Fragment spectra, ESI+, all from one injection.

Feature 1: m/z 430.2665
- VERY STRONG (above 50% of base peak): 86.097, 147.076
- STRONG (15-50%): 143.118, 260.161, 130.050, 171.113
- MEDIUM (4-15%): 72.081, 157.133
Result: Ion C19H36N5O6+, likely [M+H]+ of C19H35N5O6; structure open. Likely class: Polypeptides. (p = 0.97). Observed at 2.2 min.
Possible structures for C19H35N5O6 [M+H]+ (probability): 0.09 CC(C)CC(NC(=O)C(NC(=O)C(C)N)C(C)C)C(=O)NC(CCC(N)=O)C(=O)O (in silico); 0.03 CCC(C)C(NC(=O)C(NC(=O)C(C)N)C(C)C)C(=O)NC(CCC(N)=O)C(=O)O (in silico); 0.88 something else
Fragment ions: 72.081 = C4H10N+; 86.097 = C5H12N+; 130.050 = C5H8NO3+; 143.118 = C7H15N2O+; 147.076 = C5H11N2O3+; 157.133 = C8H17N2O+; 171.113 = C8H15N2O2+; 260.161 = C11H22N3O4+ loss of C8H14N2O2

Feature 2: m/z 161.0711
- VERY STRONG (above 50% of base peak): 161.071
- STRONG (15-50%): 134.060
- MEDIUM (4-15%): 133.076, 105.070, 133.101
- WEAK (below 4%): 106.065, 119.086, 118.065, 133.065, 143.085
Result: Ion C9H9N2O+, likely [M+H]+ of C9H8N2O; structure open. (p = 0.96). Observed at 2.2 min.
Fragment ions: 105.070 = C8H9+ loss of CN2O; 106.065 = C7H8N+ loss of C2HNO; 118.065 = C8H8N+ loss of HNCO; 133.076 = C8H9N2+ loss of CO; 134.060 = C8H8NO+ loss of HCN; 161.071 = C9H9N2O+ (precursor)

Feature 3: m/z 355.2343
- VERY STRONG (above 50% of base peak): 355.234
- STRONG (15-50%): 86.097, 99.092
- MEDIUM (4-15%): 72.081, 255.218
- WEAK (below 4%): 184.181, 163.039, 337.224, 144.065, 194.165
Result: Ion C17H31N4O4+, likely [M+H]+ of C17H30N4O4; structure open. (p = 0.78). Observed at 2.0 min.
Fragment ions: 72.081 = C4H10N+; 86.097 = C5H12N+; 99.092 = C5H11N2+; 144.065 = C6H10NO3+; 163.039 = C9H7O3+ loss of C8H24N4O; 184.181 = C10H22N3+ loss of C7H9NO4; 194.165 = C11H20N3+ loss of C6H11NO4; 255.218 = C13H27N4O+ loss of C4H4O3; 337.224 = C17H29N4O3+ loss of H2O; 355.234 = C17H31N4O4+ (precursor)

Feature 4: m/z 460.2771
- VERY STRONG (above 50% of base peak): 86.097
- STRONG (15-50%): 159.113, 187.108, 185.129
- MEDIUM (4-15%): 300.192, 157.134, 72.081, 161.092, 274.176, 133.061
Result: Ion C20H38N5O7+, likely [M+H]+ of C20H37N5O7; structure open. Likely class: Carboxylic acids and derivatives. (p = 0.96). Observed at 2.1 min.
Possible structures for C20H37N5O7 [M+H]+ (probability): 0.11 CCC(C)C(NC(=O)C(NC(=O)C(N)CO)C(C)C)C(=O)NC(C)C(=O)NC(C)C(=O)O (in silico); 0.89 something else
Fragment ions: 72.081 = C4H10N+; 86.097 = C5H12N+; 133.061 = C4H9N2O3+; 157.134 = C8H17N2O+; 161.092 = C6H13N2O3+; 185.129 = C9H17N2O2+; 187.108 = C8H15N2O3+; 274.176 = C12H24N3O4+ loss of C8H14N2O3; 300.192 = C14H26N3O4+ loss of C6H12N2O3

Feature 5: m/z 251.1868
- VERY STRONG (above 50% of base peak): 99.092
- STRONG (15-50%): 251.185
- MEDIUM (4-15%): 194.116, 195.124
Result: Ion formula probably C13H23N4O+. This ion alone may not settle the call. (p = 0.55). Observed at 2.3 min.
Fragment ions: 99.092 = C5H11N2+ loss of C8H12N2O; 195.124 = C9H15N4O+ loss of C4H8; 251.185 = C13H23N4O+ (precursor)

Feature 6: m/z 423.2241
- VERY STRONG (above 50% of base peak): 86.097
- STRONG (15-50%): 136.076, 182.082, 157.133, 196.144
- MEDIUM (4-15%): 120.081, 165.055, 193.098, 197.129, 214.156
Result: Ion C20H31N4O6+, likely [M+H]+ of C20H30N4O6; structure open. Likely class: Polypeptides. (p = 0.99). Observed at 2.3 min.
Possible structures for C20H30N4O6 [M+H]+ (probability): 0.10 CC(C)CC(N)C(=O)NC(C)C(=O)NCC(=O)NC(Cc1ccc(O)cc1)C(=O)O (in silico); 0.03 CCC(C)C(N)C(=O)NC(C)C(=O)NCC(=O)NC(Cc1ccc(O)cc1)C(=O)O (in silico); 0.87 something else
Fragment ions: 86.097 = C5H12N+; 120.081 = C8H10N+; 136.076 = C8H10NO+; 157.133 = C8H17N2O+; 165.055 = C9H9O3+; 182.082 = C9H12NO3+; 193.098 = C10H13N2O2+; 196.144 = C10H18N3O+; 197.129 = C10H17N2O2+; 214.156 = C10H20N3O2+

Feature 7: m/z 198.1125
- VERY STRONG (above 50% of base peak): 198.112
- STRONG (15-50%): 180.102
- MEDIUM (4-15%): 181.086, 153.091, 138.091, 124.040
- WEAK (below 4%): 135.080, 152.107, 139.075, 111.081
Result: Ion C10H16NO3+, likely [M+H]+ of C10H15NO3; structure open. (p = 0.82). Observed at 2.2 min.
Possible structures for C10H15NO3 [M+H]+ (probability): 0.06 4-acetyl-2-butyl-3-hydroxy-1,2-dihydropyrrol-5-one, CCCCC1NC(=O)C(C(C)=O)=C1O; 0.05 Mutanocyclin, CC(=O)C1=C(O)C(CC(C)C)NC1=O; 0.89 something else
Fragment ions: 111.081 = C7H11O+ loss of C3H5NO2; 124.040 = C6H6NO2+ loss of C4H10O; 135.080 = C9H11O+ loss of CH5NO2; 138.091 = C8H12NO+ loss of C2H4O2; 139.075 = C8H11O2+ loss of C2H5NO; 152.107 = C9H14NO+ loss of CH2O2; 153.091 = C9H13O2+ loss of CH3NO; 180.102 = C10H14NO2+ loss of H2O; 181.086 = C10H13O3+ loss of NH3; 198.112 = C10H16NO3+ (precursor)

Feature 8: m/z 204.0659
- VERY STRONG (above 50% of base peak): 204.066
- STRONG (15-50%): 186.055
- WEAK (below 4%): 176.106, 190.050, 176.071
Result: Ion C11H10NO3+, likely [M+H]+ of C11H9NO3; structure open. (p = 0.76). Observed at 2.3 min.
Fragment ions: 176.071 = C10H10NO2+ loss of CO; 186.055 = C11H8NO2+ loss of H2O; 190.050 = C10H8NO3+ loss of CH2; 204.066 = C11H10NO3+ (precursor)

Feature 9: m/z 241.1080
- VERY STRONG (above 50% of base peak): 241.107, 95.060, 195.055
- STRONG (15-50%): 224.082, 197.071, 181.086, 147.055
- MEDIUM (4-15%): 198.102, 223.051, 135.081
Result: Best formula C13H12N4O as [M+H]+; not identified further. Observed at 1.6 min.
Fragment ions: 95.060 = C5H7N2+ loss of C8H6N2O; 135.081 = C9H11O+ loss of C4H2N4; 147.055 = C8H7N2O+ loss of C5H6N2; 195.055 = C12H7N2O+ loss of CH6N2; 197.071 = C12H9N2O+ loss of CH4N2; 198.102 = C12H12N3+ loss of HNCO; 224.082 = C13H10N3O+ loss of NH3; 241.107 = C13H13N4O+ (precursor)

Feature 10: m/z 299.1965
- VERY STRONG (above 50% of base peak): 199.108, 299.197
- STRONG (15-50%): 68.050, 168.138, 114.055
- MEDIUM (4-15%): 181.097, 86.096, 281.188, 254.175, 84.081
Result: Composition C15H27N2O4+; not identified further. (p = 0.94). Observed at 2.4 min.
Fragment ions: 68.050 = C4H6N+; 84.081 = C5H10N+; 86.096 = C5H12N+; 114.055 = C5H8NO2+ loss of C10H19NO2; 168.138 = C10H18NO+ loss of C5H9NO3; 181.097 = C9H13N2O2+ loss of C6H14O2; 199.108 = C9H15N2O3+ loss of C6H12O; 254.175 = C14H24NO3+ loss of CH3NO; 299.197 = C15H27N2O4+ (precursor)

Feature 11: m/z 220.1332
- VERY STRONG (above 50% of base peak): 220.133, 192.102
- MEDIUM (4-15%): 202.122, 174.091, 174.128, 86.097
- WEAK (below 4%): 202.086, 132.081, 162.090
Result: Ion C13H18NO2+, likely [M+H]+ of C13H17NO2; structure open. (p = 0.89). Observed at 2.1 min.
Fragment ions: 86.097 = C5H12N+ loss of C8H6O2; 132.081 = C9H10N+ loss of C4H8O2; 174.091 = C11H12NO+ loss of C2H6O; 174.128 = C12H16N+ loss of CH2O2; 192.102 = C11H14NO2+ loss of C2H4; 202.122 = C13H16NO+ loss of H2O; 220.133 = C13H18NO2+ (precursor)

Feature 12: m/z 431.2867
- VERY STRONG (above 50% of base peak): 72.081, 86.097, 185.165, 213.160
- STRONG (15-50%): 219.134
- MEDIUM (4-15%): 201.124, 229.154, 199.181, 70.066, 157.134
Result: Ion C20H39N4O6+, likely [M+H]+ of C20H38N4O6; structure open. Likely class: Polypeptides. (p = 0.97). Observed at 2.0 min.
Fragment ions: 70.066 = C4H8N+; 72.081 = C4H10N+; 86.097 = C5H12N+; 157.134 = C8H17N2O+; 185.165 = C10H21N2O+; 199.181 = C11H23N2O+; 201.124 = C9H17N2O3+; 213.160 = C11H21N2O2+; 219.134 = C9H19N2O4+; 229.154 = C11H21N2O3+

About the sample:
Source given for the study: environmental samples
Instrument: Q Exactive
Method: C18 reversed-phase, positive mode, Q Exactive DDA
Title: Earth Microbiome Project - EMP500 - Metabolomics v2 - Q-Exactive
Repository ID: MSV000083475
